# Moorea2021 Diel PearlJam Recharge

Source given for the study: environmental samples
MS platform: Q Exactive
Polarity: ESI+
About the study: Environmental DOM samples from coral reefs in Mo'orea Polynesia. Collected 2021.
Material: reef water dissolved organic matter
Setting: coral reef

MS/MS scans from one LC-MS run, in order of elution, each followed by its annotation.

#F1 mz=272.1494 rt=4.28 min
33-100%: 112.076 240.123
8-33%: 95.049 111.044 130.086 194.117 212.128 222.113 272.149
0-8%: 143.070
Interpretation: The ion is C13H22NO5+.
Peak formulas, by exact mass: 95.049 C6H7O+ (C7H15NO4 lost); 111.044 C6H7O2+ (C7H15NO3 lost); 112.076 C6H10NO+ (C7H12O4 lost); 130.086 C6H12NO2+ (C7H10O3 lost); 143.070 C7H11O3+ (C6H11NO2 lost); 194.117 C11H16NO2+ (C2H6O3 lost); 212.128 C11H18NO3+ (C2H4O2 lost); 222.113 C12H16NO3+ (CH6O2 lost); 240.123 C12H18NO4+ (CH4O lost); 272.149 precursor

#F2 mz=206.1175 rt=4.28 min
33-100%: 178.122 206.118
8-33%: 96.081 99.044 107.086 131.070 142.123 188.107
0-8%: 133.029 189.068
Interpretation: Tentative composition C12H16NO2+.
Peak formulas, by exact mass: 96.081 C6H10N+ (C6H6O2 lost); 99.044 C5H7O2+ (C7H9N lost); 107.086 C8H11+ (C4H5NO2 lost); 133.029 C8H5O2+ (C4H11N lost); 178.122 C11H16NO+ (CO lost); 188.107 C12H14NO+ (H2O lost); 206.118 precursor

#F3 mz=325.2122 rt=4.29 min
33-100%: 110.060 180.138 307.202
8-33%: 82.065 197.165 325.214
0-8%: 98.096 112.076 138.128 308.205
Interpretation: The ion is C17H29N2O4+.
Peak formulas, by exact mass: 82.065 C5H8N+; 98.096 C6H12N+; 110.060 C6H8NO+; 180.138 C11H18NO+ (C6H11NO3 lost); 197.165 C11H21N2O+ (C6H8O3 lost); 307.202 C17H27N2O3+ (H2O lost); 325.214 precursor

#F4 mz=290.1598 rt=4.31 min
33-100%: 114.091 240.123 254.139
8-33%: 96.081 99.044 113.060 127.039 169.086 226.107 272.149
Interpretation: The ion is C13H24NO6+.
Peak formulas, by exact mass: 96.081 C6H10N+ (C7H14O6 lost); 99.044 C5H7O2+ (C8H17NO4 lost); 113.060 C6H9O2+ (C7H15NO4 lost); 114.091 C6H12NO+ (C7H12O5 lost); 127.039 C6H7O3+ (C7H17NO3 lost); 169.086 C9H13O3+ (C4H11NO3 lost); 226.107 C11H16NO4+ (C2H8O2 lost); 240.123 C12H18NO4+ (CH6O2 lost); 254.139 C13H20NO4+ (2 H2O lost); 272.149 C13H22NO5+ (H2O lost)

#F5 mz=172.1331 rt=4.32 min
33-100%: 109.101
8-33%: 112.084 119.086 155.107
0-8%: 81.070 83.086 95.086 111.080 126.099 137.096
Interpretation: The ion is C9H18NO2+.
Peak formulas, by exact mass: 81.070 C6H9+ (C3H9NO2 lost); 83.086 C6H11+ (C3H7NO2 lost); 95.086 C7H11+ (C2H7NO2 lost); 109.101 C8H13+ (CH5NO2 lost); 111.080 C7H11O+ (C2H7NO lost); 119.086 C9H11+ (2 H2O + NH3 lost); 137.096 C9H13O+ (H2O + NH3 lost); 155.107 C9H15O2+ (NH3 lost)

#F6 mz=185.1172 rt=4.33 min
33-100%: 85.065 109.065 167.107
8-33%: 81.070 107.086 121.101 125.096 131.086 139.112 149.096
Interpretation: The ion is C10H17O3+.
Peak formulas, by exact mass: 81.070 C6H9+ (C4H8O3 lost); 85.065 C5H9O+ (C5H8O2 lost); 107.086 C8H11+ (C2H6O3 lost); 109.065 C7H9O+ (C3H8O2 lost); 121.101 C9H13+ (CH2O2 + H2O lost); 125.096 C8H13O+ (C2H4O2 lost); 131.086 C10H11+ (3 H2O lost); 139.112 C9H15O+ (CH2O2 lost); 149.096 C10H13O+ (2 H2O lost); 167.107 C10H15O2+ (H2O lost)

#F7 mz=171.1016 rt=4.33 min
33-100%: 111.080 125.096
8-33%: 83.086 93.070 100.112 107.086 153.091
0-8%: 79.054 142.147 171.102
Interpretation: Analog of 3-phenyllactic acid (O=C(O)C(O)Cc1ccccc1); mass difference +4.0313, +H4. Formula C9H14O3, [M+H]+. Probably four more hydrogens; the site is not known. The formula is firmer than the structure.
Peak formulas, by exact mass: 79.054 C6H7+ (C3H8O3 lost); 83.086 C6H11+ (C3H4O3 lost); 93.070 C7H9+ (C2H6O3 lost); 107.086 C8H11+ (CH2O2 + H2O lost); 111.080 C7H11O+ (C2H4O2 lost); 125.096 C8H13O+ (CH2O2 lost); 153.091 C9H13O2+ (H2O lost); 171.102 precursor

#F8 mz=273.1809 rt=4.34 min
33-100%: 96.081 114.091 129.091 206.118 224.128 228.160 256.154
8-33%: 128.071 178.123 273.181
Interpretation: C13H25N2O4+; most likely C13H24N2O4 as [M+H]+. No structure assigned. Likely class: Fatty Acyls.
Peak formulas, by exact mass: 96.081 C6H10N+ (C7H15NO4 lost); 114.091 C6H12NO+ (C7H13NO3 lost); 128.071 C6H10NO2+ (C7H15NO2 lost); 129.091 C7H13O2+ (C6H12N2O2 lost); 178.123 C11H16NO+ (C2H9NO3 lost); 206.118 C12H16NO2+ (CH9NO2 lost); 224.128 C12H18NO3+ (CH7NO lost); 228.160 C12H22NO3+ (CH3NO lost); 256.154 C13H22NO4+ (NH3 lost); 273.181 precursor
Possible structures for C13H24N2O4 [M+H]+ (probability): COC(=O)CCCCCNC(=O)CCCCC(N)=O (in silico) 0.19; not listed 0.81

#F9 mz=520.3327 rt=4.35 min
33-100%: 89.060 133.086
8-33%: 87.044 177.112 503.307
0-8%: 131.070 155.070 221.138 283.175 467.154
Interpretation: undecaethylene glycol, C22H46O12, [M+NH4]+, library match (level 2). SMILES OCCOCCOCCOCCOCCOCCOCCOCCOCCOCCOCCO. Class: Organic oxygen compounds / Organooxygen compounds.
Peak formulas, by exact mass: 87.044 C4H7O2+; 89.060 C4H9O2+ from *CCOCCO; 131.070 C6H11O3+; 133.086 C6H13O3+ from *CCOCCOCCO; 177.112 C8H17O4+ from *CCOCCOCCOCCO; 221.138 C10H21O5+ from *CCOCCOCCOCCOCCO; 503.307 C22H47O12+ (NH3 lost)

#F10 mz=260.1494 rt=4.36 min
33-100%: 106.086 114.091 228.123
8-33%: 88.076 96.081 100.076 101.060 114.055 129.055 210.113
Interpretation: C12H22NO5+; most likely C12H21NO5 as [M+H]+. No structure assigned.
Peak formulas, by exact mass: 88.076 C4H10NO+ (C8H12O4 lost); 96.081 C6H10N+ (C6H12O5 lost); 100.076 C5H10NO+ (C7H12O4 lost); 101.060 C5H9O2+ (C7H13NO3 lost); 106.086 C4H12NO2+ (C8H10O3 lost); 114.055 C5H8NO2+ (C7H14O3 lost); 114.091 C6H12NO+ (C6H10O4 lost); 129.055 C6H9O3+ (C6H13NO2 lost); 210.113 C11H16NO3+ (CH6O2 lost); 228.123 C11H18NO4+ (CH4O lost)

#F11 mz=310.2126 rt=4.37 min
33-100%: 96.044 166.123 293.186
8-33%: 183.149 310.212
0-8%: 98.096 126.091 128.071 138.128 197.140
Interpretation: The ion is C16H28N3O3+.
Peak formulas, by exact mass: 96.044 C5H6NO+; 98.096 C6H12N+; 166.123 C10H16NO+ (C6H12N2O2 lost); 183.149 C10H19N2O+ (C6H9NO2 lost); 293.186 C16H25N2O3+ (NH3 lost); 310.212 precursor

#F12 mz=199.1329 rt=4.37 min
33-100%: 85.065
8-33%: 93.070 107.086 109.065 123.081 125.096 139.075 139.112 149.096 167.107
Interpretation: C11H19O3+; most likely C11H18O3 as [M+H]+. No structure assigned.
Peak formulas, by exact mass: 85.065 C5H9O+ (C6H10O2 lost); 93.070 C7H9+ (C4H10O3 lost); 107.086 C8H11+ (C3H8O3 lost); 109.065 C7H9O+ (C4H10O2 lost); 123.081 C8H11O+ (C3H8O2 lost); 125.096 C8H13O+ (C3H6O2 lost); 139.075 C8H11O2+ (C3H8O lost); 139.112 C9H15O+ (C2H4O2 lost); 149.096 C10H13O+ (CH6O2 lost); 167.107 C10H15O2+ (CH4O lost)

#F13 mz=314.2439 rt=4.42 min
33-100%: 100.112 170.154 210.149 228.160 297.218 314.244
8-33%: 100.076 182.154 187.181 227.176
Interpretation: C16H32N3O3+; most likely C16H31N3O3 as [M+H]+. No structure assigned. Likely class: Fatty Acyls.
Peak formulas, by exact mass: 100.076 C5H10NO+; 100.112 C6H14N+; 170.154 C10H20NO+ (C6H12N2O2 lost); 182.154 C11H20NO+ (C5H12N2O2 lost); 187.181 C10H23N2O+ (C6H9NO2 lost); 210.149 C12H20NO2+ (C4H12N2O lost); 227.176 C12H23N2O2+ (C4H9NO lost); 228.160 C12H22NO3+ (C4H10N2 lost); 297.218 C16H29N2O3+ (NH3 lost); 314.244 precursor

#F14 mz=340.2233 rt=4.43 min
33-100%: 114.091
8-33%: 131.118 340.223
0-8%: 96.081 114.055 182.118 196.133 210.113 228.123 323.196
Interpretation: The ion is C17H30N3O4+.
Peak formulas, by exact mass: 96.081 C6H10N+; 114.055 C5H8NO2+; 114.091 C6H12NO+; 131.118 C6H15N2O+; 210.113 C11H16NO3+ (C6H14N2O lost); 340.223 precursor

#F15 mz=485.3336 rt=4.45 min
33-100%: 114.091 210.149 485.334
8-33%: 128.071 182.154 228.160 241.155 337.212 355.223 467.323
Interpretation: C24H45N4O6+; most likely C24H44N4O6 as [M+H]+. No structure assigned.
Peak formulas, by exact mass: 114.091 C6H12NO+; 128.071 C6H10NO2+; 182.154 C11H20NO+; 210.149 C12H20NO2+; 228.160 C12H22NO3+; 241.155 C12H21N2O3+; 337.212 C18H29N2O4+ (C6H16N2O2 lost); 355.223 C18H31N2O5+ (C6H14N2O lost); 467.323 C24H43N4O5+ (H2O lost); 485.334 precursor

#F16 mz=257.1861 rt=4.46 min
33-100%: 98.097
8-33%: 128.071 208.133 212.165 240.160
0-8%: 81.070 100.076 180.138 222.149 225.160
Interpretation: C13H25N2O3+; most likely C13H24N2O3 as [M+H]+. No structure assigned.
Peak formulas, by exact mass: 81.070 C6H9+ (C7H16N2O3 lost); 98.097 C6H12N+ (C7H13NO3 lost); 100.076 C5H10NO+ (C8H15NO2 lost); 128.071 C6H10NO2+ (C7H15NO lost); 180.138 C11H18NO+ (C2H7NO2 lost); 208.133 C12H18NO2+ (CH7NO lost); 212.165 C12H22NO2+ (CH3NO lost); 222.149 C13H20NO2+ (H2O + NH3 lost); 225.160 C12H21N2O2+ (CH4O lost); 240.160 C13H22NO3+ (NH3 lost)

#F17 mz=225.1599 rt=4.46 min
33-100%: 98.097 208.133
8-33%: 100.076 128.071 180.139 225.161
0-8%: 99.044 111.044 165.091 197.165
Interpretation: The ion is C12H21N2O2+.
Peak formulas, by exact mass: 98.097 C6H12N+ (C6H9NO2 lost); 99.044 C5H7O2+ (C7H14N2 lost); 100.076 C5H10NO+ (C7H11NO lost); 111.044 C6H7O2+ (C6H14N2 lost); 128.071 C6H10NO2+ (C6H11N lost); 165.091 C10H13O2+ (C2H8N2 lost); 180.139 C11H18NO+ (CH3NO lost); 208.133 C12H18NO2+ (NH3 lost); 225.161 precursor

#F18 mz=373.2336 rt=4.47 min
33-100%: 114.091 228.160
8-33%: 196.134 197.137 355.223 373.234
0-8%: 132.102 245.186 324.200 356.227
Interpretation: C18H33N2O6+; most likely C18H32N2O6 as [M+H]+. No structure assigned.
Peak formulas, by exact mass: 114.091 C6H12NO+; 132.102 C6H14NO2+; 196.134 C11H18NO2+ (C7H15NO4 lost); 228.160 C12H22NO3+ (C6H11NO3 lost); 245.186 C12H25N2O3+ (C6H8O3 lost); 355.223 C18H31N2O5+ (H2O lost); 373.234 precursor
Possible structures for C18H32N2O6 [M+H]+ (probability): O=C(O)CCCCCNC(=O)CCCCCNC(=O)CCCCC(=O)O (in silico) 0.16; O=C(O)CCCCCNC(=O)CCCCC(=O)NCCCCCC(=O)O 0.05; not listed 0.79

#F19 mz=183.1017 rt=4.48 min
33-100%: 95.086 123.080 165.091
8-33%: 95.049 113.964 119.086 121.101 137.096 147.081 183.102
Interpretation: C10H15O3+; most likely C10H14O3 as [M+H]+. No structure assigned.
Peak formulas, by exact mass: 95.049 C6H7O+ (C4H8O2 lost); 95.086 C7H11+ (C3H4O3 lost); 119.086 C9H11+ (CH2O2 + H2O lost); 121.101 C9H13+ (CH2O3 lost); 123.080 C8H11O+ (C2H4O2 lost); 137.096 C9H13O+ (CH2O2 lost); 147.081 C10H11O+ (2 H2O lost); 165.091 C10H13O2+ (H2O lost); 183.102 precursor

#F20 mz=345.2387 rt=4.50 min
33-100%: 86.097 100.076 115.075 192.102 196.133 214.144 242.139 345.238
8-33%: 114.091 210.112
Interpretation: C17H33N2O5+; most likely C17H32N2O5 as [M+H]+. No structure assigned.
Peak formulas, by exact mass: 86.097 C5H12N+; 100.076 C5H10NO+; 114.091 C6H12NO+; 115.075 C6H11O2+; 196.133 C11H18NO2+ (C6H15NO3 lost); 214.144 C11H20NO3+ (C6H13NO2 lost); 242.139 C12H20NO4+ (C5H13NO lost); 345.238 precursor

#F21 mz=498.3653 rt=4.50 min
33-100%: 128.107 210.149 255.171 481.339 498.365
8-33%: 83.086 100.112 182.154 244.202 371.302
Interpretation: C25H48N5O5+; most likely C25H47N5O5 as [M+H]+. No structure assigned.
Peak formulas, by exact mass: 83.086 C6H11+; 100.112 C6H14N+; 128.107 C7H14NO+; 182.154 C11H20NO+; 210.149 C12H20NO2+; 244.202 C12H26N3O2+; 255.171 C13H23N2O3+; 371.302 C19H39N4O3+ (C6H9NO2 lost); 481.339 C25H45N4O5+ (NH3 lost); 498.365 precursor

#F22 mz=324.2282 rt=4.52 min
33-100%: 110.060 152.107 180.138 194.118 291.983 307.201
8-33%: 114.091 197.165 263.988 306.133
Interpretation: Not annotated.

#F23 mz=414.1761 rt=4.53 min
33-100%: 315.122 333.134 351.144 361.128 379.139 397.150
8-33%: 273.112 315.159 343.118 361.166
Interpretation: C19H28NO9+; most likely C19H24O9 as [M+NH4]+. No structure assigned.
Peak formulas, by exact mass: 273.112 C16H17O4+ (C3H11NO5 lost); 315.122 C18H19O5+ (CH9NO4 lost); 333.134 C18H21O6+ (CH7NO3 lost); 343.118 C19H19O6+ (H9NO3 lost); 351.144 C18H23O7+ (CH5NO2 lost); 361.128 C19H21O7+ (2 H2O + NH3 lost); 379.139 C19H23O8+ (H2O + NH3 lost); 397.150 C19H25O9+ (NH3 lost)

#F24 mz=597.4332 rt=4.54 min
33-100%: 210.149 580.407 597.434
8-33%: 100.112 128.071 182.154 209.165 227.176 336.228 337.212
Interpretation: C30H57N6O6+; most likely C30H56N6O6 as [M+H]+. No structure assigned. Likely class: Fatty Acyls.
Peak formulas, by exact mass: 100.112 C6H14N+; 128.071 C6H10NO2+; 182.154 C11H20NO+; 209.165 C12H21N2O+; 210.149 C12H20NO2+; 227.176 C12H23N2O2+; 336.228 C18H30N3O3+; 337.212 C18H29N2O4+; 580.407 C30H54N5O6+ (NH3 lost); 597.434 precursor
Possible structures for C30H56N6O6 [M+H]+ (probability): NC(=O)CCCCC(=O)NCCCCCCNC(=O)CCCCC(=O)NCCCCCCNC(=O)CCCCC(N)=O (in silico) 0.14; not listed 0.86

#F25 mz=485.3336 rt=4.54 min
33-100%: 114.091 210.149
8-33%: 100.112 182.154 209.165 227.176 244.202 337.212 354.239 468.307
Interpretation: Unknown.

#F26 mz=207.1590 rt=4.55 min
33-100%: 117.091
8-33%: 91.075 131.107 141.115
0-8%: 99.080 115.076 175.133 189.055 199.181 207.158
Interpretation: C10H23O4+; most likely C10H22O4 as [M+H]+. No structure assigned. Likely class: Organooxygen compounds.
Peak formulas, by exact mass: 91.075 C4H11O2+ (C6H12O2 lost); 99.080 C6H11O+ (C4H12O3 lost); 117.091 C6H13O2+ (C4H10O2 lost); 131.107 C7H15O2+ (C3H8O2 lost); 175.133 C9H19O3+ (CH4O lost); 207.158 precursor
Possible structures for C10H22O4 [M+H]+ (probability): COCC(C)OCC(C)OCC(C)O 0.06; 3-[3-(3-methoxypropoxy)propoxy]propan-1-ol, COCCCOCCCOCCCO 0.05; not listed 0.89

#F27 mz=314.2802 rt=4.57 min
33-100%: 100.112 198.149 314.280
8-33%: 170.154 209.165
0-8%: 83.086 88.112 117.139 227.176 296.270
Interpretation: C17H36N3O2+; most likely C17H35N3O2 as [M+H]+. No structure assigned.
Peak formulas, by exact mass: 88.112 C5H14N+; 100.112 C6H14N+; 117.139 C6H17N2+ (C11H19NO2 lost); 170.154 C10H20NO+ (C7H16N2O lost); 198.149 C11H20NO2+ (C6H16N2 lost); 227.176 C12H23N2O2+ (C5H13N lost); 296.270 C17H34N3O+ (H2O lost); 314.280 precursor
Possible structures for C17H35N3O2 [M+H]+ (probability): CCCCCNC(=O)CCCCC(=O)NCCCCCCN (in silico) 0.20; not listed 0.80

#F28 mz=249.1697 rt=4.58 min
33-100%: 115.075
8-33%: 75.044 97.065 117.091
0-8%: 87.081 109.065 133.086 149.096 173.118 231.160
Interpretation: C12H25O5+; most likely C12H24O5 as [M+H]+. No structure assigned.
Peak formulas, by exact mass: 75.044 C3H7O2+ (C9H18O3 lost); 97.065 C6H9O+ (C6H16O4 lost); 115.075 C6H11O2+ (C6H14O3 lost); 117.091 C6H13O2+ (C6H12O3 lost); 133.086 C6H13O3+ (C6H12O2 lost); 149.096 C10H13O+ (C2H12O4 lost)

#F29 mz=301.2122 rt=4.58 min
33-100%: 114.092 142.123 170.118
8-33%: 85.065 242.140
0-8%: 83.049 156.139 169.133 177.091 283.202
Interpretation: C15H29N2O4+; most likely C15H28N2O4 as [M+H]+. No structure assigned.
Peak formulas, by exact mass: 83.049 C5H7O+; 85.065 C5H9O+; 114.092 C6H12NO+ (C9H17NO3 lost); 142.123 C8H16NO+ (C7H13NO3 lost); 156.139 C9H18NO+ (C6H11NO3 lost); 169.133 C9H17N2O+ (C6H12O3 lost); 170.118 C9H16NO2+ (C6H13NO2 lost); 242.140 C12H20NO4+ (C3H9N lost); 283.202 C15H27N2O3+ (H2O lost)

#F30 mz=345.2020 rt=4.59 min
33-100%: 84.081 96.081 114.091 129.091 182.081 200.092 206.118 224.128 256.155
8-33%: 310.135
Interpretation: C16H29N2O6+; most likely C16H28N2O6 as [M+H]+. No structure assigned.
Peak formulas, by exact mass: 84.081 C5H10N+; 96.081 C6H10N+; 114.091 C6H12NO+; 129.091 C7H13O2+; 182.081 C9H12NO3+ (C7H17NO3 lost); 200.092 C9H14NO4+ (C7H15NO2 lost); 224.128 C12H18NO3+ (C4H11NO3 lost); 256.155 C13H22NO4+ (C3H7NO2 lost)

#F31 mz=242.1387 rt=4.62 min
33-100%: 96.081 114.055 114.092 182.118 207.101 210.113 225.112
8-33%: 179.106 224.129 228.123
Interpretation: The ion is C12H20NO4+.
Peak formulas, by exact mass: 96.081 C6H10N+ (C6H10O4 lost); 114.055 C5H8NO2+ (C7H12O2 lost); 114.092 C6H12NO+ (C6H8O3 lost); 179.106 C11H15O2+ (CH5NO2 lost); 182.118 C10H16NO2+ (C2H4O2 lost); 207.101 C12H15O3+ (H2O + NH3 lost); 210.113 C11H16NO3+ (CH4O lost); 224.129 C12H18NO3+ (H2O lost); 225.112 C12H17O4+ (NH3 lost); 228.123 C11H18NO4+ (CH2 lost)

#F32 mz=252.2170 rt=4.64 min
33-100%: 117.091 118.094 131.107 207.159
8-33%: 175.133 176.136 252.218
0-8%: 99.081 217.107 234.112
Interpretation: C12H30NO4+; most likely C12H26O4 as [M+NH4]+. No structure assigned. Likely class: Organooxygen compounds.
Peak formulas, by exact mass: 99.081 C6H11O+ (C6H19NO3 lost); 117.091 C6H13O2+ (C6H17NO2 lost); 131.107 C7H15O2+ (C5H15NO2 lost); 175.133 C9H19O3+ (C3H11NO lost); 207.159 C10H23O4+ (C2H7N lost); 252.218 precursor

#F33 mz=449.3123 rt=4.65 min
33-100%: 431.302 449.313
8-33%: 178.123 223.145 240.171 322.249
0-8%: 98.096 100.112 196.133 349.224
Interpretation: The ion is C24H41N4O4+.
Peak formulas, by exact mass: 98.096 C6H12N+; 100.112 C6H14N+; 178.123 C11H16NO+; 196.133 C11H18NO2+; 223.145 C12H19N2O2+; 240.171 C12H22N3O2+; 322.249 C18H32N3O2+ (C6H9NO2 lost); 349.224 C18H29N4O3+ (C6H12O lost); 431.302 C24H39N4O3+ (H2O lost); 449.313 precursor

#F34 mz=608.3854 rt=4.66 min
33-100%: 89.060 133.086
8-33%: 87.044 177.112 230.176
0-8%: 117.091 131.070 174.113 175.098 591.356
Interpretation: C26H54O14, [M+NH4]+: HO-PEG13-OH or an isomer (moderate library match). O(CCOCCOCCO)CCOCCOCCOCCOCCOCCOCCOCCOCCOCCO.
Peak formulas, by exact mass: 87.044 C4H7O2+; 89.060 C4H9O2+; 117.091 C6H13O2+; 133.086 C6H13O3+; 177.112 C8H17O4+

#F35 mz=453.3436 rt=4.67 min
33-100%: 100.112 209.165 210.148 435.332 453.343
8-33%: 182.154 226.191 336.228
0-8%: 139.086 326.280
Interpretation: The ion is C24H45N4O4+. Likely class: Lactams.
Peak formulas, by exact mass: 100.112 C6H14N+; 139.086 C7H11N2O+; 182.154 C11H20NO+; 209.165 C12H21N2O+; 210.148 C12H20NO2+; 226.191 C12H24N3O+; 326.280 C18H36N3O2+ (C6H9NO2 lost); 336.228 C18H30N3O3+ (C6H15NO lost); 435.332 C24H43N4O3+ (H2O lost); 453.343 precursor

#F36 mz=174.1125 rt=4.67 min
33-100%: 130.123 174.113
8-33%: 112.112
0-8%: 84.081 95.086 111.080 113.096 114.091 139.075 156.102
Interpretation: The ion is C8H16NO3+. May be an in-source fragment.
Peak formulas, by exact mass: 84.081 C5H10N+ (C3H6O3 lost); 95.086 C7H11+ (CH5NO3 lost); 112.112 C7H14N+ (CH2O3 lost); 114.091 C6H12NO+ (C2H4O2 lost); 130.123 C7H16NO+ (CO2 lost); 139.075 C8H11O2+ (H2O + NH3 lost); 156.102 C8H14NO2+ (H2O lost); 174.113 precursor

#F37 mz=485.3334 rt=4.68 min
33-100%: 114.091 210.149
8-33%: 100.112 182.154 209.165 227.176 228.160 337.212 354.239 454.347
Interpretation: No annotation.

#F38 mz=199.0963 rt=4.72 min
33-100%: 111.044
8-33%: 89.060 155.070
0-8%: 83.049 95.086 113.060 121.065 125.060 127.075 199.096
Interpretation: The ion is C10H15O4+.
Peak formulas, by exact mass: 89.060 C4H9O2+ (C6H6O2 lost); 111.044 C6H7O2+ (C4H8O2 lost); 155.070 C8H11O3+ (C2H4O lost); 199.096 precursor
